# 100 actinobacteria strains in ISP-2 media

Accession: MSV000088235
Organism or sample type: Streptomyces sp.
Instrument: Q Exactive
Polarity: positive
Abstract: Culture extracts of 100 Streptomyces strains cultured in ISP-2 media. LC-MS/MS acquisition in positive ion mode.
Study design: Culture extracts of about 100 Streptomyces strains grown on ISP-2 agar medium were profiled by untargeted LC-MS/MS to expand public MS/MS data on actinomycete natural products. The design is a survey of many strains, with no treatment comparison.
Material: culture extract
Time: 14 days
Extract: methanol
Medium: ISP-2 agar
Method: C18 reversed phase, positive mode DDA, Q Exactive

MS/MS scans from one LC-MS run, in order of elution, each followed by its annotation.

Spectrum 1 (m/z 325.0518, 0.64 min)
162.022/100 = C5H8NO3S+ (*SCC(NC(C)=O)C(=O)O)
164.038/24 = C5H10NO3S+ (*SCC(NC(C)=O)C(=O)O)
283.042/12 = C8H15N2O5S2+
237.036/11 = C7H13N2O3S2+
279.047/10 = C9H15N2O4S2+
146.027/6 = C5H8NO2S+
116.016/5 = C4H6NOS+
122.027/5 = C3H8NO2S+
153.999/5 = C3H8NO2S2+
116.071/5
177.999/5 = C5H8NO2S2+
181.097/4
163.025/3
Call: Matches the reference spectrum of N,N'-Diacetyl-L-cystine. Formula C10H16N2O6S2, ion [M+H]+, structure CC(=O)NC(CSSCC(NC(C)=O)C(=O)O)C(=O)O.

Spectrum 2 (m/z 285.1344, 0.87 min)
285.135/100 = C15H17N4O2+ precursor
257.139/14 = C14H17N4O+
110.071/13 = C5H8N3+
166.061/10 = C7H8N3O2+
266.139/9
212.118/8 = C13H14N3+
268.108/5 = C15H14N3O2+
267.142/3
120.081/2 = C8H10N+
116.071/2 = C5H10NO2+
268.045/2
240.113/2 = C14H14N3O+
173.092/1
105.070/1 = C8H9+
138.066/1 = C6H8N3O+
239.149/1
123.080/1 = C8H11O+
134.096/1 = C9H12N+
250.034/1
133.086/1
197.092/1
152.057/1
258.143/1
213.122/1
192.032/1
248.129/1
249.050/1
144.065/1
Call: Ion formula probably C15H17N4O2+. Confidence 0.70.
Possible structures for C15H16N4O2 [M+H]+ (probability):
CYCLO(-HIS-PHE), O=C1NC(Cc2cnc[nH]2)C(=O)NC1Cc1ccccc1, p=0.34
not listed, p=0.66

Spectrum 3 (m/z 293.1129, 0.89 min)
247.108/100 = C13H15N2O3+
130.065/33 = C9H8N+
102.091/30 = C5H12NO+
293.113/28 = C14H17N2O5+ precursor
201.102/26 = C12H13N2O+
234.108/25
119.118/12
219.160/9
161.128/8
247.155/8
248.111/8
201.123/7
158.060/6 = C10H8NO+
275.151/4
284.158/4
184.100/4
Call: Ion formula probably C14H17N2O5+. Another ion of the same compound would help confirm this. Confidence 0.70.

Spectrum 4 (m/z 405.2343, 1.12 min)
301.139/100 = C13H21N2O6+
201.123/92 = C9H17N2O3+
305.218/78 = C13H29N4O4+
405.234/32 = C17H33N4O7+ precursor
162.022/30
283.129/26
187.108/22 = C8H15N2O3+
105.102/19 = C4H13N2O+
140.016/13
303.047/9
306.222/9
243.043/8
302.143/6
165.102/6 = C9H13N2O+
188.071/5 = C11H10NO2+
154.086/5 = C8H12NO2+
202.127/4
219.134/4
273.135/3
Call: Ion C17H33N4O7+, likely [M+H]+ of C17H32N4O7; structure open. Confidence 0.97.
Possible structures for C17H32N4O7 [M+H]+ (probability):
NCCCCN(O)C(=O)CCC(=O)NCCCCCN(O)C(=O)CCC(=O)O (in silico), p=0.16
not listed, p=0.84

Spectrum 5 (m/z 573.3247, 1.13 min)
389.203/100 = C16H29N4O7+
199.108/49 = C9H15N2O3+
252.134/36 = C12H18N3O3+
371.192/34 = C16H27N4O6+
270.145/28 = C12H20N3O4+
171.113/14 = C8H15N2O2+
181.097/13 = C9H13N2O2+
173.092/10 = C7H13N2O3+
390.206/10
436.255/9
292.151/7 = C11H22N3O6+
274.140/6 = C11H20N3O5+
191.102/6 = C7H15N2O4+
383.229/6
284.124/5 = C12H18N3O5+
460.240/5 = C19H34N5O8+
341.182/4 = C15H25N4O5+
426.271/4
454.267/4
323.171/3
Call: Ion C25H45N6O9+, likely [M+H]+ of C25H44N6O9; structure open. Confidence 0.99.

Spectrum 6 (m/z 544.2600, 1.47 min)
316.114/100 = C12H18N3O7+
227.103/78 = C10H15N2O4+
300.155/69 = C13H22N3O5+
429.198/64 = C18H29N4O8+
259.092/54 = C10H15N2O6+
171.113/53 = C8H15N2O2+
187.071/41 = C7H11N2O4+
116.071/36 = C5H10NO2+
401.203/24 = C17H29N4O7+
241.082/19 = C10H13N2O5+
102.055/14 = C4H8NO2+
283.127/13
245.113/11 = C10H17N2O5+
430.200/10
298.103/10 = C12H16N3O6+
383.192/9
272.160/7 = C12H22N3O4+
446.125/7
301.159/6
413.167/6 = C17H25N4O8+
366.166/5 = C17H24N3O6+
446.098/5
231.098/5 = C9H15N2O5+
159.076/5 = C6H11N2O3+
356.145/5 = C15H22N3O7+
317.117/5
411.187/5 = C18H27N4O7+
143.118/5 = C7H15N2O+
Call: Ion C23H38N5O10+, likely [M+H]+ of C23H37N5O10; structure open. Confidence 1.00.

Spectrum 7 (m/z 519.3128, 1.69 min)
187.108/100 = C8H15N2O3+
229.118/94 = C10H17N2O4+
519.314/60 = C22H43N6O8+ precursor
291.203/48 = C12H27N4O4+
422.141/28
415.219/18 = C18H31N4O7+
130.086/11 = C6H12NO2+
373.208/11 = C16H29N4O6+
333.213/9 = C14H29N4O5+
341.099/8
201.123/7 = C9H17N2O3+
169.097/6 = C8H13N2O2+
230.122/6
105.102/4 = C4H13N2O+
188.111/4
292.206/4
269.113/4
313.105/4
151.087/3
Call: Ion C22H43N6O8+, likely [M+H]+ of C22H42N6O8; structure open. Confidence 0.99.

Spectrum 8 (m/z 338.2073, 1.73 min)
220.097/100 = C12H14NO3+
121.065/22 = C8H9O+
338.207/19 = C17H28N3O4+ precursor
119.118/17 = C5H15N2O+
201.123/10 = C9H17N2O3+
102.091/9 = C5H12NO+
221.100/6
Call: Ion C17H28N3O4+, likely [M+H]+ of C17H27N3O4; structure open. Confidence 0.92.
Possible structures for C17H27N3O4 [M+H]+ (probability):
NCCCCCN(O)C(=O)CCC(=O)NCCc1ccc(O)cc1 (in silico), p=0.18
not listed, p=0.82

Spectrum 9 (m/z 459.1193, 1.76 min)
317.153/100 = C14H25N2O4S+
361.143/34 = C15H25N2O6S+
261.127/16 = C11H21N2O3S+
318.156/9
184.097/5 = C9H14NO3+
215.085/5 = C9H15N2O2S+
159.059/4 = C6H11N2OS+
183.042/4 = C5H12O5P+
362.146/4
Call: Ion C15H28N2O10PS+, likely [M+H]+ of C15H27N2O10PS; structure open. Confidence 0.91.
Possible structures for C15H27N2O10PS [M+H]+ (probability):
CC(C(=O)O)C(=O)SCCNC(=O)CCNC(=O)C(O)C(C)(C)COP(=O)(O)O, p=0.17
not listed, p=0.83

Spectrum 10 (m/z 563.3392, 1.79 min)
563.339/100 = C24H47N6O9+ precursor
243.134/47 = C11H19N2O4+
201.123/37 = C9H17N2O3+
241.118/34 = C11H17N2O4+
305.218/29 = C13H29N4O4+
199.108/27 = C9H15N2O3+
321.213/24 = C13H29N4O5+
459.245/23 = C20H35N4O8+
217.118/22 = C9H17N2O4+
259.128/14 = C11H19N2O5+
187.108/11 = C8H15N2O3+
377.239/6 = C16H33N4O6+
116.070/6 = C5H10NO2+
105.102/6 = C4H13N2O+
496.161/6
218.150/5 = C9H20N3O3+
441.233/5
545.328/5 = C24H45N6O8+
229.118/5 = C10H17N2O4+
181.097/4 = C9H13N2O2+
460.248/4
244.138/4
202.127/4
306.222/4
319.234/3 = C14H31N4O4+
242.121/3
322.217/3
387.224/3 = C17H31N4O6+
Call: Ion C24H47N6O9+, likely [M+H]+ of C24H46N6O9; structure open. Confidence 0.98.

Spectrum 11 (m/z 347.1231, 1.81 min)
347.124/100 = C17H19N2O6+ precursor
301.118/79 = C16H17N2O4+
188.071/13 = C11H10NO2+
201.123/12
145.076/11 = C9H9N2+
136.062/11
187.108/9
130.065/9 = C9H8N+
302.121/7
217.097/7 = C12H13N2O2+
283.109/7
311.102/5 = C17H15N2O4+
116.071/5 = C5H10NO2+
205.097/4 = C11H13N2O2+
329.114/4 = C17H17N2O5+
172.076/4 = C11H10NO+
144.081/4 = C10H10N+
120.066/3 = C4H10NO3+
170.060/3 = C11H8NO+
100.039/3
237.102/3
102.091/3
132.102/3
Call: Ion C17H19N2O6+, likely [M+H]+ of C17H18N2O6; structure open. Confidence 0.88.

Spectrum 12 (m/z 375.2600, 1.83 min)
257.149/100 = C12H21N2O4+
201.123/67 = C9H17N2O3+
375.260/49 = C17H35N4O5+ precursor
165.102/8 = C9H13N2O+
258.153/8
158.118/7 = C8H16NO2+
102.091/6 = C5H12NO+
119.118/5 = C5H15N2O+
202.127/4
183.113/3
154.086/3
Call: Ion C17H35N4O5+, likely [M+H]+ of C17H34N4O5; structure open. Confidence 0.95.
Possible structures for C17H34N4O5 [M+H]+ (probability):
CCC(=O)N(O)CCCCCNC(=O)CCC(=O)N(O)CCCCCN (in silico), p=0.19
not listed, p=0.81

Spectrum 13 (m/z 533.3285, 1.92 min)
229.118/100 = C10H17N2O4+
533.329/69 = C23H45N6O8+ precursor
187.108/50 = C8H15N2O3+
305.218/43 = C13H29N4O4+
201.123/31 = C9H17N2O3+
243.134/24 = C11H19N2O4+
429.234/17 = C19H33N4O7+
291.202/13 = C12H27N4O4+
387.224/12 = C17H31N4O6+
130.086/10 = C6H12NO2+
347.229/8 = C15H31N4O5+
230.122/6
169.097/5 = C8H13N2O2+
105.102/4 = C4H13N2O+
183.113/3
151.087/3
Call: Ion C23H45N6O8+, likely [M+H]+ of C23H44N6O8; structure open. Likely class: Fatty Acyls. Confidence 1.00.

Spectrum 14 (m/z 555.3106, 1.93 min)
555.311/100 = C23H44N6NaO8+ precursor
469.227/87 = C19H34N4NaO8+
369.211/23 = C15H30N4NaO5+
470.230/11
269.111/11 = C10H18N2NaO5+
169.095/5 = C6H14N2NaO2+
283.126/5 = C11H20N2NaO5+
409.206/4 = C17H30N4NaO6+
Call: Ion C23H44N6NaO8+, likely [M+Na]+ of C23H44N6O8; structure open. Confidence 0.99.

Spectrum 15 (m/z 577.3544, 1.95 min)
577.355/100 = C25H49N6O9+ precursor
243.134/40 = C11H19N2O4+
201.123/34 = C9H17N2O3+
241.118/34 = C11H17N2O4+
319.234/31 = C14H31N4O4+
335.229/25 = C14H31N4O5+
199.108/23 = C9H15N2O3+
459.245/20 = C20H35N4O8+
217.118/19 = C9H17N2O4+
259.129/11 = C11H19N2O5+
557.287/8
377.239/7 = C16H33N4O6+
181.097/4 = C9H13N2O2+
244.138/4
441.234/4
559.344/3 = C25H47N6O8+
320.238/3
102.091/3 = C5H12NO+
460.249/3
165.102/3 = C9H13N2O+
317.218/3 = C14H29N4O4+
299.124/3 = C13H19N2O6+
336.232/2
119.118/2 = C5H15N2O+
401.239/2 = C18H33N4O6+
166.086/2 = C9H12NO2+
159.113/2 = C7H15N2O2+
100.076/2 = C5H10NO+
Call: Ion C25H49N6O9+, likely [M+H]+ of C25H48N6O9; structure open. Likely class: Fatty Acyls. Confidence 0.99.

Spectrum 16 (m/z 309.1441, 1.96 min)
204.102/100 = C12H14NO2+
121.065/64 = C8H9O+
130.050/47 = C5H8NO3+
249.123/37 = C13H17N2O3+
138.091/36 = C8H12NO+
221.128/27 = C12H17N2O2+
267.134/18 = C13H19N2O4+
263.139/17 = C14H19N2O3+
172.060/12 = C7H10NO4+
250.107/10 = C13H16NO4+
116.071/9 = C5H10NO2+
291.134/8 = C15H19N2O4+
309.146/8 = C15H21N2O5+ precursor
203.118/7 = C12H15N2O+
166.086/7 = C9H12NO2+
205.105/5
301.145/4
126.055/3
120.081/3
Call: Ion C15H21N2O5+, likely [M+H]+ of C15H20N2O5; structure open. Likely class: Carboxylic acids and derivatives. Confidence 0.99.
Possible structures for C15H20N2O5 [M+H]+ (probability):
CC(=O)NC(CCC(=O)NCCc1ccc(O)cc1)C(=O)O (in silico), p=0.15
CC(=O)NC(CCC(=O)O)C(=O)NCCc1ccc(O)cc1, p=0.09
not listed, p=0.76

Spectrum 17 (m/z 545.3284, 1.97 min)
241.118/100 = C11H17N2O4+
545.329/67 = C24H45N6O8+ precursor
303.203/64 = C13H27N4O4+
199.108/53 = C9H15N2O3+
243.134/46 = C11H19N2O4+
201.123/26 = C9H17N2O3+
305.218/22 = C13H29N4O4+
441.235/12 = C20H33N4O7+
187.108/10 = C8H15N2O3+
242.122/6
213.123/6 = C10H17N2O3+
399.224/5 = C18H31N4O6+
359.229/5 = C16H31N4O5+
304.206/4
197.129/4
105.102/4
129.102/4
244.138/4
100.076/3
116.071/3
Call: Ion C24H45N6O8+, likely [M+H]+ of C24H44N6O8; structure open. Confidence 0.98.

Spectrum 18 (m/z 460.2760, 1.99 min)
243.134/100 = C11H19N2O4+
201.123/65 = C9H17N2O3+
218.150/61 = C9H20N3O3+
300.155/8 = C13H22N3O5+
144.102/8 = C7H14NO2+
165.102/6 = C9H13N2O+
283.128/6 = C13H19N2O5+
116.071/6 = C5H10NO2+
102.091/6 = C5H12NO+
244.138/6
361.180/5
362.182/5 = C17H24N5O4+
202.127/4
Call: Ion C20H38N5O7+, likely [M+H]+ of C20H37N5O7; structure open. Confidence 0.94.
Possible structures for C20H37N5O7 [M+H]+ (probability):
CC(=O)N(O)CCCCCNC(=O)CCC(=O)N(O)CCCCCNC(=O)CCC(N)=O (in silico), p=0.18
not listed, p=0.82

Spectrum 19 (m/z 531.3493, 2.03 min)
531.350/100 = C24H47N6O7+ precursor
289.223/75 = C13H29N4O3+
227.139/53 = C11H19N2O3+
243.134/28 = C11H19N2O4+
201.123/26 = C9H17N2O3+
305.218/15 = C13H29N4O4+
213.123/14 = C10H17N2O3+
361.244/13 = C16H33N4O5+
171.113/11 = C8H15N2O2+
371.229/6 = C17H31N4O5+
290.227/6
185.128/5 = C9H17N2O2+
319.234/4 = C14H31N4O4+
427.255/4 = C20H35N4O6+
154.086/4 = C8H12NO2+
228.142/4
345.250/3
183.113/3
187.108/3
128.107/3
331.234/2
Call: Ion C24H47N6O7+, likely [M+H]+ of C24H46N6O7; structure open. Likely class: Fatty Acyls. Confidence 0.98.
Possible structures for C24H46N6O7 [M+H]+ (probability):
CC(=O)NCCCCCNC(=O)CCC(=O)N(O)CCCCCNC(=O)CCC(=O)N(O)CCCCN (in silico), p=0.07
CC(=O)N(O)CCCCCNC(=O)CCC(=O)N(O)CCCCCNC(=O)CCC(=O)NCCCCN (in silico), p=0.05
not listed, p=0.88

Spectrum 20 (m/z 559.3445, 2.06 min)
317.218/100 = C14H29N4O4+
559.345/54 = C25H47N6O8+ precursor
243.134/52 = C11H19N2O4+
199.108/44
241.118/27 = C11H17N2O4+
201.123/24
441.234/11 = C20H33N4O7+
318.222/9
319.234/7 = C14H31N4O4+
399.224/6 = C18H31N4O6+
100.076/5
359.229/3 = C16H31N4O5+
244.138/3
Call: [M+H]+ of C25H46N6O8; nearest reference CC(=O)N(O)CCCCCNC(=O)CCC(=O)N(O)CCCCCNC(=O)CCC(=O)NCCCCNC=O, or a close isomer.

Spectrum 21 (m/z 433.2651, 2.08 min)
315.155/100 = C14H23N2O6+
201.123/55 = C9H17N2O3+
433.266/54 = C19H37N4O7+ precursor
115.039/25 = C5H7O3+
283.129/14
316.158/10
165.102/8 = C9H13N2O+
183.113/6 = C9H15N2O2+
102.091/5 = C5H12NO+
116.071/5 = C5H10NO2+
216.123/5 = C10H18NO4+
154.086/3
119.118/3
Call: Ion C19H37N4O7+, likely [M+H]+ of C19H36N4O7; structure open. Confidence 0.99.
Possible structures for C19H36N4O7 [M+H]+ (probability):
COC(=O)CCC(=O)N(O)CCCCCNC(=O)CCC(=O)N(O)CCCCCN, p=0.30
not listed, p=0.70

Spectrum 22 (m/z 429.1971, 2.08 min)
205.082/100 = C7H13N2O5+
159.076/33 = C6H11N2O3+
197.128/22 = C10H17N2O2+
229.118/16 = C10H17N2O4+
187.108/11 = C8H15N2O3+
130.086/9 = C6H12NO2+
225.123/8 = C11H17N2O3+
116.071/8 = C5H10NO2+
243.134/7 = C11H19N2O4+
201.123/7 = C9H17N2O3+
187.071/6 = C7H11N2O4+
129.102/4
206.085/4
Call: Ion C18H29N4O8+, likely [M+H]+ of C18H28N4O8; structure open. Confidence 0.95.
